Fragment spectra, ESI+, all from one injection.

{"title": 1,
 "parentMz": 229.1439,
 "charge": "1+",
 "ms2": [[95.0493, 100, "C6H7O+ (C6H14O3 lost)"], [99.0442, 37, "C5H7O2+ (C7H14O2 lost)"], [153.0913, 36, "C9H13O2+ (C3H8O2 lost)"], [109.0650, 11, "C7H9O+ (C5H12O3 lost)"], [169.1226, 10, "C10H17O2+ (C2H4O2 lost)"], [135.0808, 8, "C9H11O+ (C3H10O3 lost)"], [96.0526, 7], [151.1120, 6, "C10H15O+ (C2H6O3 lost)"], [71.0495, 4, "C4H7O+ (C8H14O3 lost)"], [93.0700, 4], [179.0342, 3], [154.0945, 3], [211.1337, 3], [100.0475, 3], [95.0857, 2], [133.1015, 2], [111.0807, 2], [107.0857, 2]]}
ID: Likely formula C12H20O4 ([M+H]+, ion C12H21O4+). RT 2.1 min.

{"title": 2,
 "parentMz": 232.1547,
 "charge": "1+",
 "ms2": [[118.0501, 100, "C4H8NO3+ (C7H14O lost)"], [72.0448, 31, "C3H6NO+ (C8H16O3 lost)"], [153.0912, 29, "C9H13O2+ (C2H9NO2 lost)"], [125.0600, 27, "C7H9O2+ (C4H13NO2 lost)"], [199.0971, 23], [171.1018, 16, "C9H15O3+ (C2H7NO lost)"], [197.1177, 14, "C11H17O3+ (H2O + NH3 lost)"], [139.0759, 14, "C8H11O2+ (C3H11NO2 lost)"], [167.0704, 13], [179.1071, 13, "C11H15O2+ (2 H2O + NH3 lost)"], [217.1073, 12], [155.1070, 12, "C9H15O2+ (C2H7NO2 lost)"], [111.0807, 11, "C7H11O+ (C4H11NO3 lost)"], [185.0813, 10], [95.0857, 10, "C7H11+ (C4H11NO4 lost)"], [151.1120, 9, "C10H15O+ (CH7NO3 lost)"], [72.0812, 9, "C4H10N+ (C7H12O4 lost)"], [97.0649, 8, "C6H9O+ (C5H13NO3 lost)"], [107.0857, 8, "C8H11+ (C3H11NO4 lost)"], [135.0808, 8, "C9H11O+ (C2H11NO3 lost)"], [93.0700, 7, "C7H9+ (C4H13NO4 lost)"], [157.0862, 7, "C8H13O3+ (C3H9NO lost)"]]}
ID: Ion formula C11H22NO4+; adduct and structure open. RT 2.1 min.

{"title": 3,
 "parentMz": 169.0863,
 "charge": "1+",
 "ms2": [[109.0651, 100, "C7H9O+ (C2H4O2 lost)"], [123.0808, 52, "C8H11O+ (CH2O2 lost)"], [169.0862, 44, "precursor"], [81.0701, 44, "C6H9+ (C3H4O3 lost)"], [111.0443, 38, "C6H7O2+ (C3H6O lost)"], [151.0757, 29, "C9H11O2+ (H2O lost)"], [95.0856, 24, "C7H11+ (C2H2O3 lost)"], [141.0551, 22, "C7H9O3+ (C2H4 lost)"], [155.0342, 21], [152.0709, 18], [99.0442, 16, "C5H7O2+ (C4H6O lost)"], [128.0196, 16], [107.0859, 15, "C8H11+ (CH2O3 lost)"], [146.0303, 13], [127.0758, 12, "C7H11O2+ (C2H2O lost)"], [110.0684, 11], [111.0807, 11, "C7H11O+ (C2H2O2 lost)"], [109.1014, 11], [99.0806, 11, "C6H11O+ (C3H2O2 lost)"], [125.0963, 10, "C8H13O+ (CO2 lost)"], [79.0545, 9, "C6H7+ (C3H6O3 lost)"], [89.0599, 9, "C4H9O2+ (C5H4O lost)"]]}
ID: Ion formula C9H13O3+; adduct and structure open. RT 2.2 min.

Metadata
Species: Homo sapiens
Mass spectrometer: Q Exactive
Study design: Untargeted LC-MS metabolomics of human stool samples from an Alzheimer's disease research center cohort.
Material: stool
Study: U19 Stanford ADRC Samples
